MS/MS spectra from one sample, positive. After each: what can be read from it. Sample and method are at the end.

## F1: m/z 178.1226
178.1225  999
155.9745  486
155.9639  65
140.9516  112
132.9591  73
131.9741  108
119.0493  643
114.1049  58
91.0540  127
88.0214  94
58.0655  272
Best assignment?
Ion formula C11H16NO+; adduct and structure open. Estimated probability 1.00. tR 0.3 min.
Peak assignments: 58.0655 C3H8N+ (C8H8O lost); 91.0540 C7H7+ (C4H9NO lost); 119.0493 C8H7O+ (C3H9N lost); 178.1225 C11H16NO+ precursor
Structure candidates for C11H16NO [M]+, most likely first: trimethyl(phenacyl)azanium, C[N+](C)(C)CC(=O)c1ccccc1, p=23%; (3-formylphenyl)methyl-trimethylazanium, C[N+](C)(C)Cc1cccc(C=O)c1, p=18%; (2-formylphenyl)methyl-trimethylazanium, C[N+](C)(C)Cc1ccccc1C=O, p=17%; (4-formylphenyl)methyl-trimethylazanium, C[N+](C)(C)Cc1ccc(C=O)cc1, p=4%; not listed, p=38%

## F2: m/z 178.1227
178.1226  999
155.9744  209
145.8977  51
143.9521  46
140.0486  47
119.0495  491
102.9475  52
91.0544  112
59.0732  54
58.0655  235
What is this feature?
Ion formula C11H16NO+; adduct and structure open. Estimated probability 1.00. tR 1.8 min.
Peak assignments: 58.0655 C3H8N+ (C8H8O lost); 91.0544 C7H7+ (C4H9NO lost); 119.0495 C8H7O+ (C3H9N lost); 178.1226 C11H16NO+ precursor
Structure candidates for C11H16NO [M]+, most likely first: (3-formylphenyl)methyl-trimethylazanium, C[N+](C)(C)Cc1cccc(C=O)c1, p=30%; (2-formylphenyl)methyl-trimethylazanium, C[N+](C)(C)Cc1ccccc1C=O, p=27%; trimethyl(phenacyl)azanium, C[N+](C)(C)CC(=O)c1ccccc1, p=16%; (4-formylphenyl)methyl-trimethylazanium, C[N+](C)(C)Cc1ccc(C=O)cc1, p=4%; not listed, p=23%

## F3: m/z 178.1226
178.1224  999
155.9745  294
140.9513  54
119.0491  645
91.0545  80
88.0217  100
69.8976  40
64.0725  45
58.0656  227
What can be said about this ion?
Ion formula C11H16NO+; adduct and structure open. Estimated probability 1.00. tR 2.3 min.
Peak assignments: 58.0656 C3H8N+ (C8H8O lost); 91.0545 C7H7+ (C4H9NO lost); 119.0491 C8H7O+ (C3H9N lost); 178.1224 C11H16NO+ precursor
Structure candidates for C11H16NO [M]+, most likely first: trimethyl(phenacyl)azanium, C[N+](C)(C)CC(=O)c1ccccc1, p=23%; (3-formylphenyl)methyl-trimethylazanium, C[N+](C)(C)Cc1cccc(C=O)c1, p=18%; (2-formylphenyl)methyl-trimethylazanium, C[N+](C)(C)Cc1ccccc1C=O, p=17%; (4-formylphenyl)methyl-trimethylazanium, C[N+](C)(C)Cc1ccc(C=O)cc1, p=4%; not listed, p=38%

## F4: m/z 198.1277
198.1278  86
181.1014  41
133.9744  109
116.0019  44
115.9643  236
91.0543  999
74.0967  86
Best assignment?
Ion formula C14H16N+; adduct and structure open. Estimated probability 0.97. tR 2.8 min.
Peak assignments: 91.0543 C7H7+ (C7H9N lost); 181.1014 C14H13+ (NH3 lost); 198.1278 C14H16N+ precursor

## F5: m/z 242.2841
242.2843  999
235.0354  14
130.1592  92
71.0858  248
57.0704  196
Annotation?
Ion formula C16H36N+; adduct and structure open. Likely class: Organonitrogen compounds. Estimated probability 1.00. tR 5.3 min.
Peak assignments: 57.0704 C4H9+ (C12H27N lost); 71.0858 C5H11+ (C11H25N lost); 130.1592 C8H20N+ (C8H16 lost); 242.2843 C16H36N+ precursor

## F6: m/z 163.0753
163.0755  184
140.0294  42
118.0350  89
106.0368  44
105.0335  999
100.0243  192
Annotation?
Ion formula C10H11O2+; adduct and structure open. Estimated probability 1.00. tR 6.5 min.
Peak assignments: 105.0335 C7H5O+ (C3H6O lost); 163.0755 C10H11O2+ precursor
Structure candidates for C10H10O2 [M+H]+, most likely first: Benzoylacetone, CC(=O)CC(=O)c1ccccc1, p=41%; Allyl benzoate, C=CCOC(=O)c1ccccc1, p=10%; not listed, p=49%

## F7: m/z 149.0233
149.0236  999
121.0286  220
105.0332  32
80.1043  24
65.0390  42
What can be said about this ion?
Ion formula C8H5O3+; adduct and structure open. Estimated probability 0.98. tR 6.7 min.
Peak assignments: 65.0390 C5H5+ (C3O3 lost); 105.0332 C7H5O+ (CO2 lost); 121.0286 C7H5O2+ (CO lost); 149.0236 C8H5O3+ precursor

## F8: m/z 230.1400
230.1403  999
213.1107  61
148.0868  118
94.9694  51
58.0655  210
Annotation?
C12H16N5+; most likely C12H15N5 as [M+H]+. No structure assigned. Estimated probability 0.90. tR 8.6 min.
Peak assignments: 58.0655 C3H8N+ (C9H8N4 lost); 148.0868 C8H10N3+ (C4H6N2 lost); 230.1403 C12H16N5+ precursor
Structure candidates for C12H15N5 [M+H]+, most likely first: CN1CCN=C1Nc1cccc2nn(C)cc12 (in silico), p=10%; Cc1c(NC2=NCCN2C)ccc2[nH]cnc12 (in silico), p=6%; Cc1cc(C)nc(C(C#N)=C2NCCCN2)n1, p=4%; not listed, p=80%

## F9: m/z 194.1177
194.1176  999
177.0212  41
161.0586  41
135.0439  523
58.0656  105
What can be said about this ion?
C11H16NO2+; most likely C11H15NO2 as [M+H]+. No structure assigned. Estimated probability 0.90. tR 11.1 min.
Peak assignments: 58.0656 C3H8N+ (C8H8O2 lost); 135.0439 C8H7O2+ (C3H9N lost); 194.1176 C11H16NO2+ precursor
Structure candidates for C11H15NO2 [M+H]+, most likely first: 1,3-Benzodioxolylbutanamine, CCC(N)Cc1ccc2c(c1)OCO2, p=15%; not listed, p=85%

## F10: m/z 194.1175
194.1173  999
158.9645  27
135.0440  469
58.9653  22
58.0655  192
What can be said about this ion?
C11H16NO2+; most likely C11H15NO2 as [M+H]+. No structure assigned. Estimated probability 0.92. tR 11.6 min.
Peak assignments: 58.0655 C3H8N+ (C8H8O2 lost); 135.0440 C8H7O2+ (C3H9N lost); 194.1173 C11H16NO2+ precursor
Structure candidates for C11H15NO2 [M+H]+, most likely first: 1,3-Benzodioxolylbutanamine, CCC(N)Cc1ccc2c(c1)OCO2, p=35%; 3-[[ethyl(methyl)amino]methyl]benzoic acid, CCN(C)Cc1cccc(C(=O)O)c1, p=5%; not listed, p=60%

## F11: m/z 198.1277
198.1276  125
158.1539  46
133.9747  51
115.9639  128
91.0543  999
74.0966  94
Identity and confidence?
Ion formula C14H16N+; adduct and structure open. Likely class: Benzene and substituted derivatives. Estimated probability 1.00. tR 11.7 min.
Peak assignments: 91.0543 C7H7+ (C7H9N lost); 198.1276 C14H16N+ precursor

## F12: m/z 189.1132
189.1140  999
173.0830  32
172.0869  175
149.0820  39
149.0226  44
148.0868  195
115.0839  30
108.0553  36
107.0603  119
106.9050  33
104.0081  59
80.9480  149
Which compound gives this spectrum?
Ion formula C10H13N4+; adduct and structure open. Possibly formed in the source. Estimated probability 1.00. tR 11.7 min.
Peak assignments: 107.0603 C6H7N2+ (C4H6N2 lost); 108.0553 C5H6N3+ (C5H7N lost); 148.0868 C8H10N3+ (C2H3N lost); 149.0820 C7H9N4+ (C3H4 lost); 172.0869 C10H10N3+ (NH3 lost); 173.0830 C9H9N4+ (CH4 lost); 189.1140 C10H13N4+ precursor

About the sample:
MS platform: Q Exactive
Run type: blank
Study: Fecal characterization test dataset
